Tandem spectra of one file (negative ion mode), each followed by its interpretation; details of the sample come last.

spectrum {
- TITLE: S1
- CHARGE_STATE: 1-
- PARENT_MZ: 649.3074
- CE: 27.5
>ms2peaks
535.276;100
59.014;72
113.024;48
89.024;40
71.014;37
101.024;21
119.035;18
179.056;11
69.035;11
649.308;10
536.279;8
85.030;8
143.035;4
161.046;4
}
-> Tentative composition C30H49O15-. (p = 0.64).
Peaks:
- 59.014 C2H3O2-
- 69.035 C4H5O-
- 71.014 C3H3O2-
- 85.030 C4H5O2-
- 89.024 C3H5O3-
- 101.024 C4H5O3-
- 113.024 C5H5O3-
- 119.035 C4H7O4-
- 179.056 C6H11O6-
- 535.276 C25H43O12- (C5H6O3 lost)
- 649.308 C30H49O15- precursor

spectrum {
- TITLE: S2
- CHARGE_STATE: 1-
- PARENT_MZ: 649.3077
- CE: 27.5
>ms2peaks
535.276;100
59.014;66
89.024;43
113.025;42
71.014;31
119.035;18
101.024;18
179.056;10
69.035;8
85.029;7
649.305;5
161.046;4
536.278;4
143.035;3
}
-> Tentative composition C30H49O15-. (p = 0.64).
Peaks:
- 59.014 C2H3O2-
- 69.035 C4H5O-
- 71.014 C3H3O2-
- 85.029 C4H5O2-
- 89.024 C3H5O3-
- 101.024 C4H5O3-
- 113.025 C5H5O3-
- 119.035 C4H7O4-
- 179.056 C6H11O6-
- 535.276 C25H43O12- (C5H6O3 lost)
- 649.305 C30H49O15- precursor

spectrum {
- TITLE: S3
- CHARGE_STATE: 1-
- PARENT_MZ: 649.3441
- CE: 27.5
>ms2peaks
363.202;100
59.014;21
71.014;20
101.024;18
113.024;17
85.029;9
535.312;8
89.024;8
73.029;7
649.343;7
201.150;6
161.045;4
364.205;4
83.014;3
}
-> Tentative composition C31H53O14-. (p = 0.84).
Peaks:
- 59.014 C2H3O2-
- 71.014 C3H3O2-
- 73.029 C3H5O2-
- 85.029 C4H5O2-
- 89.024 C3H5O3-
- 101.024 C4H5O3-
- 113.024 C5H5O3-
- 161.045 C6H9O5-
- 201.150 C11H21O3-
- 363.202 C17H31O8-
- 535.312 C26H47O11- (C5H6O3 lost)
- 649.343 C31H53O14- precursor

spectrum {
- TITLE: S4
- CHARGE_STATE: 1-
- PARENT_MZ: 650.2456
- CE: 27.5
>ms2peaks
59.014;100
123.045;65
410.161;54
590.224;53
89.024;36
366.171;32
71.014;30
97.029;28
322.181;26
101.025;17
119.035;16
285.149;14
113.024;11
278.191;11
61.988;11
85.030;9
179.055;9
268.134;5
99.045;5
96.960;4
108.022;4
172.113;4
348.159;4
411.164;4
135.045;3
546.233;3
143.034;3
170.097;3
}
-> Composition C31H40NO14-; not identified further. (p = 0.96).
Peaks:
- 59.014 C2H3O2-
- 71.014 C3H3O2-
- 85.030 C4H5O2-
- 89.024 C3H5O3-
- 97.029 C5H5O2-
- 99.045 C5H7O2-
- 101.025 C4H5O3-
- 113.024 C5H5O3-
- 119.035 C4H7O4-
- 123.045 C7H7O2-
- 179.055 C6H11O6-
- 268.134 C17H18NO2-
- 278.191 C20H24N-
- 285.149 C18H21O3-
- 322.181 C21H24NO2-
- 366.171 C22H24NO4-
- 410.161 C23H24NO6-
- 590.224 C29H36NO12- (C2H4O2 lost)

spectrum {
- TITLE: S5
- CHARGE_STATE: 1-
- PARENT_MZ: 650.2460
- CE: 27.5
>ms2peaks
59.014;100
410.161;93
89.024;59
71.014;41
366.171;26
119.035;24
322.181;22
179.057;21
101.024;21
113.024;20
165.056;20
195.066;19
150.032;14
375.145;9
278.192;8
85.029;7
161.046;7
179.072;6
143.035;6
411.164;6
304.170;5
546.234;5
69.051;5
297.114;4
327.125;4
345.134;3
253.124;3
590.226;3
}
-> Composition C31H40NO14-; not identified further. (p = 0.96).
Peaks:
- 59.014 C2H3O2-
- 71.014 C3H3O2-
- 85.029 C4H5O2-
- 89.024 C3H5O3-
- 101.024 C4H5O3-
- 113.024 C5H5O3-
- 119.035 C4H7O4-
- 143.035 C6H7O4-
- 150.032 C8H6O3-•
- 161.046 C6H9O5-
- 165.056 C9H9O3-
- 179.057 C6H11O6-
- 179.072 C10H11O3-
- 195.066 C10H11O4-
- 278.192 C20H24N-
- 297.114 C18H17O4-
- 304.170 C21H22NO-
- 322.181 C21H24NO2-
- 366.171 C22H24NO4-
- 375.145 C20H23O7-
- 410.161 C23H24NO6-
- 546.234 C28H36NO10- (C3H4O4 lost)

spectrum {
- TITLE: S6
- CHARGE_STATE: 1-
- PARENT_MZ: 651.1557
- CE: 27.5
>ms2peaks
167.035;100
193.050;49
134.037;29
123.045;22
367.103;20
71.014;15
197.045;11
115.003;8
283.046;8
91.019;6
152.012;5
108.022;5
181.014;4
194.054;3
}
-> Composition C29H31O17-; not identified further. (p = 0.94).
Peaks:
- 71.014 C3H3O2-
- 115.003 C4H3O4-
- 123.045 C7H7O2-
- 134.037 C8H6O2-•
- 167.035 C8H7O4-
- 181.014 C8H5O5-
- 193.050 C10H9O4-
- 197.045 C9H9O5-
- 283.046 C12H11O8-
- 367.103 C17H19O9-

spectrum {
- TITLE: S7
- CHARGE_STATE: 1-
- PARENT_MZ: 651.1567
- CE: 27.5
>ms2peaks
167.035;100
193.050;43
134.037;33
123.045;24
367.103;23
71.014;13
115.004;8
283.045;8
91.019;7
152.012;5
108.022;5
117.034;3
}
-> Composition C29H31O17-; not identified further. (p = 0.94).
Peaks:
- 71.014 C3H3O2-
- 115.004 C4H3O4-
- 123.045 C7H7O2-
- 134.037 C8H6O2-•
- 167.035 C8H7O4-
- 193.050 C10H9O4-
- 283.045 C12H11O8-
- 367.103 C17H19O9-

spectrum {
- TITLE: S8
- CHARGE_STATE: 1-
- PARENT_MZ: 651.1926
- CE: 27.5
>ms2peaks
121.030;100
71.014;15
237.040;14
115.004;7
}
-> Composition C30H35O16-; not identified further. (p = 0.99).
Peaks:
- 71.014 C3H3O2-
- 115.004 C4H3O4-
- 121.030 C7H5O2-
- 237.040 C11H9O6-

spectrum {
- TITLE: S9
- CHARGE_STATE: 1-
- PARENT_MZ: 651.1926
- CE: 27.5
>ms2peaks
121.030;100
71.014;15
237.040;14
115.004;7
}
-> Composition C30H35O16-; not identified further. (p = 0.99).
Peaks:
- 71.014 C3H3O2-
- 115.004 C4H3O4-
- 121.030 C7H5O2-
- 237.040 C11H9O6-

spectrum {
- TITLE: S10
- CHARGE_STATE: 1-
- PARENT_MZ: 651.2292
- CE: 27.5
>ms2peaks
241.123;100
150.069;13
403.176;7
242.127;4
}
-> Formula C31H40O15 ([M-H]-), rings plus double bonds: 12. No structure assigned.
Peaks:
- 150.069 C9H10O2-•
- 241.123 C16H17O2-
- 403.176 C22H27O7-

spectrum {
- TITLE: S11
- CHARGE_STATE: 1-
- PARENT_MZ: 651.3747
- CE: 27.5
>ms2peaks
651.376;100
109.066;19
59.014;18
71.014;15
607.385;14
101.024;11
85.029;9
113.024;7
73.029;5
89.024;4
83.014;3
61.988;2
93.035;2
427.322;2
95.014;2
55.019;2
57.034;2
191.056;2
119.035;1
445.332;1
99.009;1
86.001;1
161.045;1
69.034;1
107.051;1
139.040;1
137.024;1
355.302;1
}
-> Composition C35H55O11-; not identified further. (p = 0.99).
Peaks:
- 55.019 C3H3O-
- 57.034 C3H5O-
- 59.014 C2H3O2-
- 69.034 C4H5O-
- 71.014 C3H3O2-
- 73.029 C3H5O2-
- 83.014 C4H3O2-
- 85.029 C4H5O2-
- 89.024 C3H5O3-
- 93.035 C6H5O-
- 95.014 C5H3O2-
- 99.009 C4H3O3-
- 101.024 C4H5O3-
- 107.051 C7H7O-
- 109.066 C7H9O-
- 113.024 C5H5O3-
- 119.035 C4H7O4-
- 137.024 C7H5O3-
- 139.040 C7H7O3-
- 161.045 C6H9O5-
- 191.056 C7H11O6-
- 355.302 C25H39O-
- 427.322 C28H43O3-
- 445.332 C28H45O4-
- 607.385 C34H55O9- (CO2 lost)
- 651.376 C35H55O11- precursor

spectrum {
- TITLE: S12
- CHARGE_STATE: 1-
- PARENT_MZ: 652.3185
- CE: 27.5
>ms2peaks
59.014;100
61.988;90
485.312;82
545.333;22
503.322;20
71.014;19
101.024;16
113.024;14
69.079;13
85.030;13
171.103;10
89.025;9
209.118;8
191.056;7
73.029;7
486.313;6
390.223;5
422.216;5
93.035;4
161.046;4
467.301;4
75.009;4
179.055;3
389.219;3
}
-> Level 4: C29H50NO15-.
Peaks:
- 59.014 C2H3O2-
- 71.014 C3H3O2-
- 73.029 C3H5O2-
- 85.030 C4H5O2-
- 89.025 C3H5O3-
- 93.035 C6H5O-
- 101.024 C4H5O3-
- 113.024 C5H5O3-
- 171.103 C9H15O3-
- 191.056 C7H11O6-
- 209.118 C12H17O3-
- 485.312 C26H45O8- (C3H5NO7 lost)
- 503.322 C26H47O9- (C3H3NO6 lost)
- 545.333 C28H49O10- (CHNO5 lost)

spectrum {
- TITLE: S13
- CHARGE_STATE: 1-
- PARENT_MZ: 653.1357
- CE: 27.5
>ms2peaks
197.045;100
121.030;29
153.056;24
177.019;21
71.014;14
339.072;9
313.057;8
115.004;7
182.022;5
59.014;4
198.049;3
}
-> Tentative composition C28H29O18-. (p = 0.72).
Peaks:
- 59.014 C2H3O2-
- 71.014 C3H3O2-
- 115.004 C4H3O4-
- 121.030 C7H5O2-
- 153.056 C8H9O3-
- 177.019 C9H5O4-
- 197.045 C9H9O5-
- 313.057 C13H13O9-
- 339.072 C15H15O9-

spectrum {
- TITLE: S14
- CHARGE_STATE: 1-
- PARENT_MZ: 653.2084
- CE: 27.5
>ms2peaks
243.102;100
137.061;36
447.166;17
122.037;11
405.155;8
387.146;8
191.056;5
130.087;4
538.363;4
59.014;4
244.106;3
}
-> Ion C30H37O16-, likely [M-H]- of C30H38O16; structure open. (p = 0.90).
Peaks:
- 122.037 C7H6O2-•
- 137.061 C8H9O2-
- 191.056 C7H11O6-
- 243.102 C15H15O3-
- 387.146 C21H23O7-
- 405.155 C21H25O8-
- 447.166 C23H27O9-

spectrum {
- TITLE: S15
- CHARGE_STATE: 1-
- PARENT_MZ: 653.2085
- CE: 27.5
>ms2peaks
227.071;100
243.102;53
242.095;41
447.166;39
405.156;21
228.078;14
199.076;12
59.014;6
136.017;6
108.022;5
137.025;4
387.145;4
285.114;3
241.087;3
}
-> Ion C30H37O16-, likely [M-H]- of C30H38O16; structure open. (p = 0.84).
Peaks:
- 59.014 C2H3O2-
- 137.025 C7H5O3-
- 199.076 C13H11O2-
- 227.071 C14H11O3-
- 228.078 C14H12O3-•
- 242.095 C15H14O3-•
- 243.102 C15H15O3-
- 405.156 C21H25O8-
- 447.166 C23H27O9-

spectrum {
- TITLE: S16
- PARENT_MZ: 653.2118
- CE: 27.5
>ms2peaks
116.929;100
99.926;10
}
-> Unassigned.

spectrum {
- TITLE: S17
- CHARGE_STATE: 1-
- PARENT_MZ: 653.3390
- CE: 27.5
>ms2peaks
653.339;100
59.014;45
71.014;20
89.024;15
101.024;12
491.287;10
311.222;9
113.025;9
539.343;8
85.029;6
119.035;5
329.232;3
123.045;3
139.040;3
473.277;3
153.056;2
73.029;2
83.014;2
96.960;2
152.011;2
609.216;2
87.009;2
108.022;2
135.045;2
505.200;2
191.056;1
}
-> Composition C30H53O15-; not identified further. (p = 0.99).
Peaks:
- 59.014 C2H3O2-
- 71.014 C3H3O2-
- 73.029 C3H5O2-
- 83.014 C4H3O2-
- 85.029 C4H5O2-
- 87.009 C3H3O3-
- 89.024 C3H5O3-
- 101.024 C4H5O3-
- 113.025 C5H5O3-
- 119.035 C4H7O4-
- 123.045 C7H7O2-
- 139.040 C7H7O3-
- 153.056 C8H9O3-
- 311.222 C18H31O4-
- 329.232 C18H33O5-
- 473.277 C24H41O9- (C6H12O6 lost)
- 491.287 C24H43O10- (C6H10O5 lost)
- 539.343 C26H51O11- (C4H2O4 lost)
- 653.339 C30H53O15- precursor

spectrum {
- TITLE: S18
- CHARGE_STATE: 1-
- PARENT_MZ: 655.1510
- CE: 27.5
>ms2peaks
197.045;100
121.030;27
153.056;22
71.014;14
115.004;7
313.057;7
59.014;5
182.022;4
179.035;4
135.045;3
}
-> Ion C28H31O18-, likely [M-H]- of C28H32O18; structure open. Class: Tannins. (p = 0.90).
Peaks:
- 59.014 C2H3O2-
- 71.014 C3H3O2-
- 115.004 C4H3O4-
- 121.030 C7H5O2-
- 153.056 C8H9O3-
- 197.045 C9H9O5-
- 313.057 C13H13O9-

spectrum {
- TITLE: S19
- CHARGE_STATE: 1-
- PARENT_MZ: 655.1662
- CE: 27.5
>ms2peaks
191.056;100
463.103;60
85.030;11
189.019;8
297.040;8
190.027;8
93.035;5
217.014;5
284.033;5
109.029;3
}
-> Composition C32H31O15-; not identified further. (p = 0.95).
Peaks:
- 85.030 C4H5O2-
- 93.035 C6H5O-
- 191.056 C7H11O6-
- 297.040 C16H9O6-
- 463.103 C25H19O9- (C7H12O6 lost)

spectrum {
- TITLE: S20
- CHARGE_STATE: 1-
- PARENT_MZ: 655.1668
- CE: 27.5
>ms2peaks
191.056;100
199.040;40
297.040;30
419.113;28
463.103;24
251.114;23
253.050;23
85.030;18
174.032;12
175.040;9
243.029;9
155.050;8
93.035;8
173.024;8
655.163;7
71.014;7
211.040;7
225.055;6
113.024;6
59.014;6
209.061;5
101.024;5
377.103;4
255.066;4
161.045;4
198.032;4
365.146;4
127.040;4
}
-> Ion C32H31O15-, likely [M-H]- of C32H32O15; structure open. (p = 0.97).
Peaks:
- 59.014 C2H3O2-
- 71.014 C3H3O2-
- 85.030 C4H5O2-
- 93.035 C6H5O-
- 101.024 C4H5O3-
- 113.024 C5H5O3-
- 155.050 C11H7O-
- 174.032 C10H6O3-•
- 175.040 C10H7O3-
- 191.056 C7H11O6-
- 199.040 C12H7O3-
- 209.061 C14H9O2-
- 211.040 C13H7O3-
- 225.055 C14H9O3-
- 243.029 C13H7O5-
- 251.114 C10H19O7-
- 253.050 C15H9O4-
- 255.066 C15H11O4-
- 297.040 C16H9O6-
- 377.103 C22H17O6-
- 419.113 C24H19O7-
- 463.103 C25H19O9- (C7H12O6 lost)
- 655.163 C32H31O15- precursor

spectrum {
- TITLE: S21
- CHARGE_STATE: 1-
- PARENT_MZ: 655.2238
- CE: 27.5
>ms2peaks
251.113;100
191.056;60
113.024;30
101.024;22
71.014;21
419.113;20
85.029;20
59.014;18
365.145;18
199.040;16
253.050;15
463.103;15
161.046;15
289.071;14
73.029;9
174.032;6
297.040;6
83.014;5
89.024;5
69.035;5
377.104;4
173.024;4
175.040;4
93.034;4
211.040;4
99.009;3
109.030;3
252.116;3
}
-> Composition C30H39O16-; not identified further. (p = 0.92).
Peaks:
- 59.014 C2H3O2-
- 69.035 C4H5O-
- 71.014 C3H3O2-
- 73.029 C3H5O2-
- 83.014 C4H3O2-
- 85.029 C4H5O2-
- 89.024 C3H5O3-
- 101.024 C4H5O3-
- 113.024 C5H5O3-
- 161.046 C6H9O5-
- 175.040 C10H7O3-
- 191.056 C7H11O6-
- 199.040 C12H7O3-
- 251.113 C10H19O7-
- 253.050 C15H9O4-
- 289.071 C15H13O6-
- 297.040 C16H9O6-
- 365.145 C15H25O10-

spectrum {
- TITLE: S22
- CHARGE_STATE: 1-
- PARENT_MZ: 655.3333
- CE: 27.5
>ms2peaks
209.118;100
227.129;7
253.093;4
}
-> Ion C33H51O13-, likely [M-H]- of C33H52O13; structure open. (p = 0.76).
Peaks:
- 209.118 C12H17O3-
- 227.129 C12H19O4-
- 253.093 C9H17O8-

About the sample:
Organism listed for the study: Stemona japonica
MS platform: Q Exactive
Project: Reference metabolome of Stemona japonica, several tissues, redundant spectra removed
